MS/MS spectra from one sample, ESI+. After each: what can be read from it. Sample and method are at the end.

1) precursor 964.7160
#1 85.1014, 15 C6H13+
#2 87.0443, 19 C4H7O2+
#3 89.0599, 100 C4H9O2+
#4 97.1013, 6 C7H13+
#5 111.1171, 4 C8H15+
#6 117.0912, 15 C6H13O2+
#7 131.0705, 6 C6H11O3+
#8 133.0862, 55 C6H13O3+
#9 177.1124, 18 C8H17O4+
#10 447.3471, 5 C28H47O4+
-> Ion C48H102NO17+, likely [M+NH4]+ of C48H98O17; structure open. Confidence 0.95. Observed at 703 s.
Structure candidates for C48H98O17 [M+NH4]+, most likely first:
  CCCCCCCCCCCCCCCCOCCOCCOCCOCCOCCOCCOCCOCCOCCOCCOCCOCCOCCOCCOCCOCCO (0.30)
  something else (0.70)

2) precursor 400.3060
#1 89.0598, 36
#2 121.0649, 49 C8H9O+
#3 133.0860, 19
#4 165.0912, 38 C10H13O2+
#5 199.0733, 6
#6 209.1173, 10 C12H17O3+
#7 271.1541, 100 C14H23O5+
#8 382.3474, 5
#9 383.2799, 8 C22H39O5+ (loss of NH3)
#10 400.3071, 60 precursor
-> The ion is C22H42NO5+. Confidence 1.00. Observed at 626 s.

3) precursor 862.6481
#1 83.0858, 4 C6H11+
#2 85.1013, 17 C6H13+
#3 87.0442, 16 C4H7O2+
#4 89.0598, 100 C4H9O2+
#5 97.1014, 6 C7H13+
#6 111.1169, 4
#7 117.0912, 12 C6H13O2+
#8 131.0704, 5 C6H11O3+
#9 133.0861, 51 C6H13O3+
#10 177.1123, 18 C8H17O4+
-> Ion C43H92NO15+, likely [M+NH4]+ of C43H88O15; structure open. Likely class: Organooxygen compounds. Confidence 0.96. Observed at 687 s.
Structure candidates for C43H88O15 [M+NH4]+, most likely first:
  CCCCCCCCCCCCCCCOCCOCCOCCOCCOCCOCCOCCOCCOCCOCCOCCOCCOCCOCCO (0.30)
  something else (0.70)

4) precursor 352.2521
#1 81.0701, 12 C6H9+
#2 83.0857, 6 C6H11+
#3 95.0856, 16 C7H11+
#4 105.9959, 9 C2H4NO2S+
#5 109.1013, 13 C8H13+
#6 124.0065, 64 C2H6NO3S+
#7 252.2686, 13 C17H34N+ (loss of H4O4S)
#8 317.2113, 7
#9 334.2413, 100 C17H36NO3S+ (loss of H2O)
#10 352.2574, 28
-> Ion C17H38NO4S+, likely [M+H]+ of C17H37NO4S; structure open. Likely class: Organic sulfonic acids and derivatives. Confidence 0.99. Observed at 587 s.
Structure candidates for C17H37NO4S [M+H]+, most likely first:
  Capnine, CC(C)CCCCCCCCCCCC(O)C(N)CS(=O)(=O)O (0.30)
  CCCCCCCCCCCCCCC(O)C(N)CS(=O)(=O)O (in silico) (0.08)
  something else (0.62)

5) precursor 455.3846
#1 84.0810, 32 C5H10N+
#2 111.0918, 5 C6H11N2+
#3 116.0707, 25 C5H10NO2+
#4 129.1024, 100 C6H13N2O+
#5 147.1128, 13 C6H15N2O2+
#6 283.2824, 6
#7 314.2773, 9
#8 419.3652, 6
#9 437.3734, 10 C26H49N2O3+ (loss of H2O)
#10 455.3843, 55 precursor
-> Ion C26H51N2O4+, likely [M+H]+ of C26H50N2O4; structure open. Confidence 0.72. Observed at 606 s.

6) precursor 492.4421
#1 81.0702, 4 C6H9+
#2 95.0857, 6 C7H11+
#3 97.1012, 2
#4 149.1328, 2
#5 161.1325, 3
#6 178.1598, 2
#7 196.1700, 88 C12H22NO+
#8 228.1963, 100 C13H26NO2+
#9 460.4155, 8 C30H54NO2+ (loss of CH4O)
#10 492.4470, 12 precursor
-> The ion is C31H58NO3+. Confidence 0.97. Observed at 772 s.

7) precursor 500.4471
#1 93.0701, 76 C7H9+
#2 95.0858, 17 C7H11+
#3 105.0701, 20 C8H9+
#4 110.0968, 43 C7H12N+
#5 145.1016, 31 C11H13+
#6 159.1172, 29 C12H15+
#7 161.1328, 100 C12H17+
#8 201.1640, 73 C15H21+
#9 219.1750, 46 C15H23O+
#10 236.2014, 65 C15H26NO+
-> The ion is C33H58NO2+. Confidence 0.91. Observed at 755 s.

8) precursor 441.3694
#1 97.0762, 3
#2 115.0868, 100 C5H11N2O+
#3 116.0708, 10 C5H10NO2+
#4 133.0972, 3
#5 141.0659, 3
#6 157.0974, 2
#7 387.3375, 3
#8 405.3483, 9 C25H45N2O2+ (loss of 2 H2O)
#9 423.3588, 11 C25H47N2O3+ (loss of H2O)
#10 441.3691, 7 precursor
-> Ion C25H49N2O4+, likely [M+H]+ of C25H48N2O4; structure open. Confidence 0.94. Observed at 602 s.

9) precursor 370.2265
#1 81.0701, 4
#2 95.0856, 4 C7H11+
#3 109.1014, 3
#4 140.0015, 3
#5 226.2531, 3
#6 236.2374, 3
#7 242.2481, 9 C15H32NO+
#8 254.2480, 25
#9 272.2585, 37 C16H34NO2+ (loss of H2O4S)
#10 290.2690, 100 C16H36NO3+ (loss of SO3)
-> Ion C16H36NO6S+, likely [M+H]+ of C16H35NO6S; structure open. Likely class: Organic sulfuric acids and derivatives. Confidence 0.98. Observed at 554 s.

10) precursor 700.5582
#1 85.1012, 21 C6H13+
#2 87.0441, 7 C4H7O2+
#3 89.0598, 100 C4H9O2+
#4 95.0856, 7 C7H11+
#5 117.0909, 19 C6H13O2+
#6 133.0862, 54 C6H13O3+
#7 177.1122, 22 C8H17O4+
#8 319.1154, 7
#9 419.2345, 6
#10 427.3065, 7
-> Ion C36H78NO11+, likely [M+NH4]+ of C36H74O11; structure open. Likely class: Organooxygen compounds. Confidence 0.93. Observed at 709 s.
Structure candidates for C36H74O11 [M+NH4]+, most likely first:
  CCCCCCCCCCCCCCCCOCCOCCOCCOCCOCCOCCOCCOCCOCCOCCO (0.50)
  something else (0.50)

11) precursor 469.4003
#1 84.0809, 31 C5H10N+
#2 129.1023, 100 C6H13N2O+
#3 130.0863, 33 C6H12NO2+
#4 144.1020, 7 C7H14NO2+
#5 172.0969, 8 C8H14NO3+
#6 419.3635, 7 C26H47N2O2+ (loss of CH6O2)
#7 437.3740, 8 C26H49N2O3+ (loss of CH4O)
#8 438.3580, 7 C26H48NO4+ (loss of CH5N)
#9 451.3893, 9 C27H51N2O3+ (loss of H2O)
#10 469.4004, 100 precursor
-> Ion C27H53N2O4+, likely [M+H]+ of C27H52N2O4; structure open. Likely class: Carboxylic acids and derivatives. Confidence 0.93. Observed at 617 s.

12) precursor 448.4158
#1 79.0545, 12 C6H7+
#2 81.0702, 8 C6H9+
#3 85.0651, 21 C5H9O+
#4 93.0701, 24 C7H9+
#5 107.0858, 24 C8H11+
#6 135.1171, 84 C10H15+
#7 152.1437, 100 C10H18N+
#8 167.1434, 95 C11H19O+
#9 184.1700, 76 C11H22NO+
#10 416.3891, 30 C28H50NO+ (loss of CH4O)
-> Ion C29H54NO2+, likely [M+H]+ of C29H53NO2; structure open. Confidence 0.76. Observed at 765 s.

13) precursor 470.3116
#1 95.0856, 6 C7H11+
#2 101.0598, 5 C5H9O2+
#3 105.0336, 35 C7H5O+
#4 109.1013, 5 C8H13+
#5 111.1170, 19 C8H15+
#6 135.1172, 5 C10H15+
#7 153.1276, 11 C10H17O+
#8 163.0756, 100 C10H11O2+
#9 199.1692, 8 C12H23O2+
#10 470.3082, 7 precursor
-> Ion formula probably C25H44NO7+. This ion alone may not settle the call. Confidence 0.65. Observed at 665 s.

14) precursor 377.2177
#1 111.0078, 3
#2 129.0184, 100 C5H5O4+
#3 139.0028, 6
#4 157.0134, 13 C6H5O5+
#5 183.0655, 3
#6 185.0812, 53 C9H13O4+
#7 203.0915, 3
#8 213.0756, 2
#9 259.1543, 3
#10 341.1976, 4
-> Ion C18H33O8+, likely [M+H]+ of C18H32O8; structure open. Likely class: Carboxylic acids and derivatives. Confidence 1.00. Observed at 565 s.

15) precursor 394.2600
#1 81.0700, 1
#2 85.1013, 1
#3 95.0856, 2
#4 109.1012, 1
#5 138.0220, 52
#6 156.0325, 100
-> No confident match or formula. Observed at 626 s.

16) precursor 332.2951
#1 93.0698, 3
#2 107.0857, 3
#3 114.1279, 36 C7H16N+
#4 135.1169, 3
#5 163.1123, 3
#6 191.1064, 3
#7 219.1748, 89 C15H23O+
#8 251.1278, 3
#9 314.2829, 6
#10 332.2952, 100 precursor
-> The ion is C22H38NO+. Confidence 1.00. Observed at 571 s.

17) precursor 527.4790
#1 95.0857, 2
#2 109.1015, 6 C8H13+
#3 119.0859, 2
#4 137.0963, 5 C9H13O+
#5 154.1230, 42 C9H16NO+
#6 186.1493, 100 C10H20NO2+
#7 214.1809, 3
#8 282.2788, 2
#9 418.3690, 5
#10 450.3953, 15 C28H52NO3+ (loss of C3H11NO)
-> Ion formula probably C31H63N2O4+. Confidence 0.51. Observed at 720 s.

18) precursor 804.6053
#1 83.0857, 3
#2 85.1013, 9 C6H13+
#3 87.0439, 10 C4H7O2+
#4 89.0598, 100 C4H9O2+
#5 117.0911, 9 C6H13O2+
#6 133.0862, 56 C6H13O3+
#7 177.1126, 16 C8H17O4+
#8 233.1871, 3
#9 285.2798, 4
#10 705.6672, 3
-> Ion C40H86NO14+, likely [M+NH4]+ of C40H82O14; structure open. Likely class: Organooxygen compounds. Confidence 0.92. Observed at 675 s.
Structure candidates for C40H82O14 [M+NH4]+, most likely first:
  CCCCCCCCCCCCCCOCCOCCOCCOCCOCCOCCOCCOCCOCCOCCOCCOCCOCCO (0.49)
  something else (0.51)

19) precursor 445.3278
#1 81.0701, 8 C6H9+
#2 95.0855, 7 C7H11+
#3 102.0551, 21 C4H8NO2+
#4 120.0657, 100 C4H10NO3+
#5 130.0500, 18 C5H8NO3+
#6 159.0767, 97 C6H11N2O3+
#7 298.2741, 8 C18H36NO2+
#8 326.2691, 9 C19H36NO3+
#9 409.3084, 14
#10 427.3185, 36 C23H43N2O5+ (loss of H2O)
-> Ion C23H45N2O6+, likely [M+H]+ of C23H44N2O6; structure open. Confidence 0.99. Observed at 633 s.

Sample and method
Source given for the study: environmental samples
Acquired on: Q Exactive
Sample metadata: setting: coral reef, Moorea; material: reef seawater dissolved organic matter (PPL extract); extract: solid-phase extraction (PPL)
Data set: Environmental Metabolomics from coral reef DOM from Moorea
